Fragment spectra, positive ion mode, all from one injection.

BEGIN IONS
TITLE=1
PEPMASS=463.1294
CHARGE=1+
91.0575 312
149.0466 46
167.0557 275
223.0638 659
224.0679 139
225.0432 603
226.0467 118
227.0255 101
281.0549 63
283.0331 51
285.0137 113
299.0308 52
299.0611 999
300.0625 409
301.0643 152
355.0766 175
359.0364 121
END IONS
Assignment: The ion is C23H22F3N2O3S+. Confidence 0.99. Eluted at 0.4 min.
Peak assignments: m/z 91.0575 C4H11S+; m/z 359.0364 C19H10F3O2S+

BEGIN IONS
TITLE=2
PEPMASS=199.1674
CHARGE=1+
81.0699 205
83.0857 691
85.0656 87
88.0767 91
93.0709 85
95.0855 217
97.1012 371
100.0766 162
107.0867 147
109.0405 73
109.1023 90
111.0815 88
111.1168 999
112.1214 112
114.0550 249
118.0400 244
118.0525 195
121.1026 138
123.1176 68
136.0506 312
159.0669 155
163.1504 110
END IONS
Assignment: The ion is C12H23O2+. Confidence 1.00. Eluted at 0.3 min.
Peak assignments: m/z 81.0699 C6H9+; m/z 83.0857 C6H11+; m/z 85.0656 C5H9O+; m/z 93.0709 C7H9+; m/z 95.0855 C7H11+; m/z 97.1012 C7H13+; m/z 107.0867 C8H11+ (loss of C4H12O2); m/z 109.1023 C8H13+ (loss of C4H10O2); m/z 111.0815 C7H11O+ (loss of C5H12O); m/z 111.1168 C8H15+ (loss of C4H8O2); m/z 121.1026 C9H13+ (loss of C3H10O2); m/z 123.1176 C9H15+ (loss of C3H8O2)

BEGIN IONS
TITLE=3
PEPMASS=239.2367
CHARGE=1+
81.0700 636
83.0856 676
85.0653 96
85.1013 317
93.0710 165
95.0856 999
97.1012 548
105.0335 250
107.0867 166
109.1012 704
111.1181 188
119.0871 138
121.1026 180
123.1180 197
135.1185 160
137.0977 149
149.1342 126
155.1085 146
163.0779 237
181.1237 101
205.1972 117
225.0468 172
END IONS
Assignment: The ion is C16H31O+. Class: Fatty Acyls. Confidence 1.00. Eluted at 0.3 min.
Peak assignments: m/z 81.0700 C6H9+; m/z 83.0856 C6H11+; m/z 85.0653 C5H9O+; m/z 85.1013 C6H13+; m/z 93.0710 C7H9+; m/z 95.0856 C7H11+; m/z 97.1012 C7H13+; m/z 107.0867 C8H11+; m/z 109.1012 C8H13+; m/z 111.1181 C8H15+; m/z 121.1026 C9H13+; m/z 123.1180 C9H15+; m/z 205.1972 C15H25+ (loss of CH6O)

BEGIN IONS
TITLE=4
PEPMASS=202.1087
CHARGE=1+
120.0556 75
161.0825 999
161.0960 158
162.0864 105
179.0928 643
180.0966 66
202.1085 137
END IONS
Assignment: The ion is C10H12N5+. Confidence 1.00. Eluted at 0.4 min.
Peak assignments: m/z 120.0556 C6H6N3+ (loss of C4H6N2); m/z 161.0825 C8H9N4+ (loss of C2H3N); m/z 202.1085 C10H12N5+ (precursor)

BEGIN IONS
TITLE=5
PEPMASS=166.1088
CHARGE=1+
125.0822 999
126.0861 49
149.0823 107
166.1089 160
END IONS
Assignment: The ion is C7H12N5+. Confidence 1.00. Eluted at 0.4 min.
Peak assignments: m/z 125.0822 C5H9N4+ (loss of C2H3N); m/z 149.0823 C7H9N4+ (loss of NH3); m/z 166.1089 C7H12N5+ (precursor)

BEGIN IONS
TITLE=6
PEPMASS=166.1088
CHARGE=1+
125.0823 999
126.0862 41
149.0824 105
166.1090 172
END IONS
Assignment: The ion is C7H12N5+. Confidence 1.00. Eluted at 0.3 min.
Peak assignments: m/z 125.0823 C5H9N4+ (loss of C2H3N); m/z 149.0824 C7H9N4+ (loss of NH3); m/z 166.1090 C7H12N5+ (precursor)

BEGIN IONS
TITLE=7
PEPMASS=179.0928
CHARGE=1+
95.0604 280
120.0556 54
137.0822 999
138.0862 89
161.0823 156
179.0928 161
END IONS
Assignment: Ion C8H11N4O+, likely [M+H]+ of C8H10N4O; structure open. Confidence 0.90. Eluted at 0.3 min.
Peak assignments: m/z 95.0604 C5H7N2+ (loss of C3H4N2O); m/z 120.0556 C6H6N3+ (loss of C2H5NO); m/z 137.0822 C6H9N4+ (loss of C2H2O); m/z 161.0823 C8H9N4+ (loss of H2O); m/z 179.0928 C8H11N4O+ (precursor)

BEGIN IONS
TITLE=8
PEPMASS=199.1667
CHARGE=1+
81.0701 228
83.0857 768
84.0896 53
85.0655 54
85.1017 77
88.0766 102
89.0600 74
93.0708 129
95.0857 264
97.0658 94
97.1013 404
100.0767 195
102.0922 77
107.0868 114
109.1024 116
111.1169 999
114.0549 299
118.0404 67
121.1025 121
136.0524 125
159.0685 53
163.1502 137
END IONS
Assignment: The ion is C12H23O2+. Confidence 1.00. Eluted at 0.5 min.
Peak assignments: m/z 81.0701 C6H9+; m/z 83.0857 C6H11+; m/z 85.0655 C5H9O+; m/z 85.1017 C6H13+; m/z 93.0708 C7H9+; m/z 95.0857 C7H11+; m/z 97.0658 C6H9O+; m/z 97.1013 C7H13+; m/z 107.0868 C8H11+ (loss of C4H12O2); m/z 109.1024 C8H13+ (loss of C4H10O2); m/z 111.1169 C8H15+ (loss of C4H8O2); m/z 121.1025 C9H13+ (loss of C3H10O2)

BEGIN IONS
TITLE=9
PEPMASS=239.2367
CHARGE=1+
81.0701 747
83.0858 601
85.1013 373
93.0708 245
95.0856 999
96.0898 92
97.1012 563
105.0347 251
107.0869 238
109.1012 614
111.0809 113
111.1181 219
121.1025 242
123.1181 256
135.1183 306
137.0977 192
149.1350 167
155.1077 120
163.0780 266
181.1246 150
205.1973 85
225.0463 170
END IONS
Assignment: The ion is C16H31O+. Confidence 1.00. Eluted at 0.4 min.
Peak assignments: m/z 81.0701 C6H9+; m/z 83.0858 C6H11+; m/z 85.1013 C6H13+; m/z 93.0708 C7H9+; m/z 95.0856 C7H11+; m/z 97.1012 C7H13+; m/z 107.0869 C8H11+; m/z 109.1012 C8H13+; m/z 111.0809 C7H11O+; m/z 111.1181 C8H15+; m/z 121.1025 C9H13+; m/z 123.1181 C9H15+; m/z 205.1973 C15H25+ (loss of CH6O)

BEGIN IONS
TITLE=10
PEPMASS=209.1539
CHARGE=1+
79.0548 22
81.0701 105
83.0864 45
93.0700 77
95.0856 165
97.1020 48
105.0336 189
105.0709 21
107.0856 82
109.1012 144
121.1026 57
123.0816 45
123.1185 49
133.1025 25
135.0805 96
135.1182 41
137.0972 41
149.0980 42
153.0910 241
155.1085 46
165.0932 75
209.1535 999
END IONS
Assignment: The ion is C13H21O2+. Confidence 0.99. Eluted at 0.3 min.
Peak assignments: m/z 79.0548 C6H7+; m/z 81.0701 C6H9+; m/z 83.0864 C6H11+; m/z 93.0700 C7H9+; m/z 95.0856 C7H11+; m/z 97.1020 C7H13+; m/z 105.0336 C7H5O+; m/z 105.0709 C8H9+; m/z 107.0856 C8H11+; m/z 109.1012 C8H13+; m/z 121.1026 C9H13+ (loss of C4H8O2); m/z 123.0816 C8H11O+ (loss of C5H10O); m/z 123.1185 C9H15+ (loss of C4H6O2); m/z 133.1025 C10H13+ (loss of C3H8O2); m/z 135.0805 C9H11O+ (loss of C4H10O); m/z 135.1182 C10H15+ (loss of C3H6O2); m/z 137.0972 C9H13O+ (loss of C4H8O); m/z 153.0910 C9H13O2+ (loss of C4H8); m/z 209.1535 C13H21O2+ (precursor)

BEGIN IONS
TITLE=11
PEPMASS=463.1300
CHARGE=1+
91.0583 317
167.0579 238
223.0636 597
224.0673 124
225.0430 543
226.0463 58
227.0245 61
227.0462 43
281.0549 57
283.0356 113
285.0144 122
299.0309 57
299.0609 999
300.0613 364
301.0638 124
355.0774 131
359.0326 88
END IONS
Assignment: The ion is C23H22F3N2O3S+. Confidence 0.99. Eluted at 0.5 min.
Peak assignments: m/z 91.0583 C4H11S+

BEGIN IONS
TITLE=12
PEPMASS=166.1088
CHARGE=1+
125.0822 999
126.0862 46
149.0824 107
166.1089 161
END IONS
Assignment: The ion is C7H12N5+. Confidence 1.00. Eluted at 0.5 min.
Peak assignments: m/z 125.0822 C5H9N4+ (loss of C2H3N); m/z 149.0824 C7H9N4+ (loss of NH3); m/z 166.1089 C7H12N5+ (precursor)

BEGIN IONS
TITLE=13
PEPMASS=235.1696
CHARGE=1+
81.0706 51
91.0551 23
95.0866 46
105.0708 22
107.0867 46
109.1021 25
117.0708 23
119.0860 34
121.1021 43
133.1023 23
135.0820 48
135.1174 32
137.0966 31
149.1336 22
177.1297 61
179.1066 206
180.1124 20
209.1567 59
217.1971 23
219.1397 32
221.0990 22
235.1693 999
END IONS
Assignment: Ion C15H23O2+, likely [M+H]+ of C15H22O2; structure open. Confidence 0.85. Eluted at 0.4 min.
Peak assignments: m/z 81.0706 C6H9+; m/z 91.0551 C7H7+; m/z 95.0866 C7H11+; m/z 105.0708 C8H9+; m/z 107.0867 C8H11+; m/z 109.1021 C8H13+; m/z 117.0708 C9H9+; m/z 119.0860 C9H11+; m/z 121.1021 C9H13+; m/z 133.1023 C10H13+; m/z 135.0820 C9H11O+; m/z 135.1174 C10H15+; m/z 137.0966 C9H13O+ (loss of C6H10O); m/z 149.1336 C11H17+ (loss of C4H6O2); m/z 179.1066 C11H15O2+ (loss of C4H8); m/z 219.1397 C14H19O2+ (loss of CH4); m/z 235.1693 C15H23O2+ (precursor)
Chance of each structure for C15H22O2 [M+H]+: 3,5-Ditert-butyl-4-hydroxybenzaldehyde, CC(C)(C)c1cc(C=O)cc(C(C)(C)C)c1O: 0.30; 3,5-Di-tert-butylsalicylaldehyde, CC(C)(C)c1cc(C=O)c(O)c(C(C)(C)C)c1: 0.15; Valerenic acid, CC(=CC1CCC(C)C2CCC(C)=C12)C(=O)O: 0.03; other: 0.52

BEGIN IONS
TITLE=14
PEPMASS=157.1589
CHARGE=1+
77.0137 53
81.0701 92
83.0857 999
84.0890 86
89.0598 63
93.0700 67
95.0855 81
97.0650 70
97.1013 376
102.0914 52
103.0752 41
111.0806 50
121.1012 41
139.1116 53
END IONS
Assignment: Ion C10H21O+, likely [M+H]+ of C10H20O; structure open. Confidence 0.99. Eluted at 0.3 min.
Peak assignments: m/z 81.0701 C6H9+ (loss of C4H12O); m/z 83.0857 C6H11+ (loss of C4H10O); m/z 95.0855 C7H11+ (loss of C3H10O); m/z 97.1013 C7H13+ (loss of C3H8O)

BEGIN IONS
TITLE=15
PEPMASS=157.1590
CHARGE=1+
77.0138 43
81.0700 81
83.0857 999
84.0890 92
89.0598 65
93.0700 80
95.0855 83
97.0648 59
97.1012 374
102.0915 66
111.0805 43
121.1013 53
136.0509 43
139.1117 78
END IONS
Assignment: Ion C10H21O+, likely [M+H]+ of C10H20O; structure open. Confidence 0.99. Eluted at 0.5 min.
Peak assignments: m/z 81.0700 C6H9+ (loss of C4H12O); m/z 83.0857 C6H11+ (loss of C4H10O); m/z 95.0855 C7H11+ (loss of C3H10O); m/z 97.1012 C7H13+ (loss of C3H8O)

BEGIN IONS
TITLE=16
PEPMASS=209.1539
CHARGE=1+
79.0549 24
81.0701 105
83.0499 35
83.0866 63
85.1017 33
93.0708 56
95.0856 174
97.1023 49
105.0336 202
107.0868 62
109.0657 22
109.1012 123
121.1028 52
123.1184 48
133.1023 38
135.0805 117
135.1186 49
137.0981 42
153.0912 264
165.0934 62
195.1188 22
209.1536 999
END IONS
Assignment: The ion is C13H21O2+. Confidence 0.99. Eluted at 0.4 min.
Peak assignments: m/z 79.0549 C6H7+; m/z 81.0701 C6H9+; m/z 83.0499 C5H7O+; m/z 83.0866 C6H11+; m/z 85.1017 C6H13+; m/z 93.0708 C7H9+; m/z 95.0856 C7H11+; m/z 97.1023 C7H13+; m/z 105.0336 C7H5O+; m/z 107.0868 C8H11+; m/z 109.0657 C7H9O+; m/z 109.1012 C8H13+; m/z 121.1028 C9H13+ (loss of C4H8O2); m/z 123.1184 C9H15+ (loss of C4H6O2); m/z 133.1023 C10H13+ (loss of C3H8O2); m/z 135.0805 C9H11O+ (loss of C4H10O); m/z 135.1186 C10H15+ (loss of C3H6O2); m/z 153.0912 C9H13O2+ (loss of C4H8); m/z 209.1536 C13H21O2+ (precursor)

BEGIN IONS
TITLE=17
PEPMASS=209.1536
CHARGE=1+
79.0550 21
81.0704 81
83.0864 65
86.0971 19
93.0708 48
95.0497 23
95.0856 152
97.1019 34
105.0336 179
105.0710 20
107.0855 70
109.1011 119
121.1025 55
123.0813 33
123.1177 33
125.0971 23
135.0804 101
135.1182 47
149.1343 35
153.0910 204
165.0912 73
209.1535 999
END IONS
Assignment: The ion is C13H21O2+. Confidence 0.91. Eluted at 0.5 min.
Peak assignments: m/z 79.0550 C6H7+; m/z 81.0704 C6H9+; m/z 83.0864 C6H11+; m/z 93.0708 C7H9+; m/z 95.0497 C6H7O+; m/z 95.0856 C7H11+; m/z 97.1019 C7H13+; m/z 105.0336 C7H5O+; m/z 105.0710 C8H9+; m/z 107.0855 C8H11+; m/z 109.1011 C8H13+; m/z 121.1025 C9H13+ (loss of C4H8O2); m/z 123.0813 C8H11O+ (loss of C5H10O); m/z 123.1177 C9H15+ (loss of C4H6O2); m/z 125.0971 C8H13O+ (loss of C5H8O); m/z 135.0804 C9H11O+ (loss of C4H10O); m/z 135.1182 C10H15+ (loss of C3H6O2); m/z 153.0910 C9H13O2+ (loss of C4H8); m/z 165.0912 C10H13O2+ (loss of C3H8); m/z 209.1535 C13H21O2+ (precursor)

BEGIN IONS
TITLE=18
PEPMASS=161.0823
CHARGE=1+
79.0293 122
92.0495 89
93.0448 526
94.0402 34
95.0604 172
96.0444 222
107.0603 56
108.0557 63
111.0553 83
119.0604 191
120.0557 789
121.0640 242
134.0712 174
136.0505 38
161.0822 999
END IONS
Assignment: The ion is C8H9N4+. Confidence 1.00. Eluted at 0.3 min.
Peak assignments: m/z 79.0293 C4H3N2+ (loss of C4H6N2); m/z 92.0495 C6H6N+ (loss of C2H3N3); m/z 93.0448 C5H5N2+ (loss of C3H4N2); m/z 94.0402 C4H4N3+ (loss of C4H5N); m/z 95.0604 C5H7N2+ (loss of C3H2N2); m/z 107.0603 C6H7N2+ (loss of C2H2N2); m/z 108.0557 C5H6N3+ (loss of C3H3N); m/z 119.0604 C7H7N2+ (loss of CH2N2); m/z 120.0557 C6H6N3+ (loss of C2H3N); m/z 134.0712 C7H8N3+ (loss of HCN); m/z 161.0822 C8H9N4+ (precursor)

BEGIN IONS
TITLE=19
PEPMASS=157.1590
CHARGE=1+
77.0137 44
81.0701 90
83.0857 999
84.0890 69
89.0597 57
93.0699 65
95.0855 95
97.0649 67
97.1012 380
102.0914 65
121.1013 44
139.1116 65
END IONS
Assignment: Ion C10H21O+, likely [M+H]+ of C10H20O; structure open. Confidence 0.99. Eluted at 0.4 min.
Peak assignments: m/z 81.0701 C6H9+ (loss of C4H12O); m/z 83.0857 C6H11+ (loss of C4H10O); m/z 95.0855 C7H11+ (loss of C3H10O); m/z 97.1012 C7H13+ (loss of C3H8O)

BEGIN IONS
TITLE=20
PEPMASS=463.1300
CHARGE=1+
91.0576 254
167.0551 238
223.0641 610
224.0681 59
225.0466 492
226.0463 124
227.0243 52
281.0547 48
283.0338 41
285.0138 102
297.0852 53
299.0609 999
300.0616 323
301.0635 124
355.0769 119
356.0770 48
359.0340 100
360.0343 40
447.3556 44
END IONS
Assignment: The ion is C23H22F3N2O3S+. Confidence 0.99. Eluted at 0.3 min.
Peak assignments: m/z 91.0576 C4H11S+; m/z 356.0770 C19H15FNO3S+; m/z 359.0340 C19H10F3O2S+

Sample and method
Mass spectrometer: Q Exactive
Run type: blank
Dataset: hair follicles propimycin detection
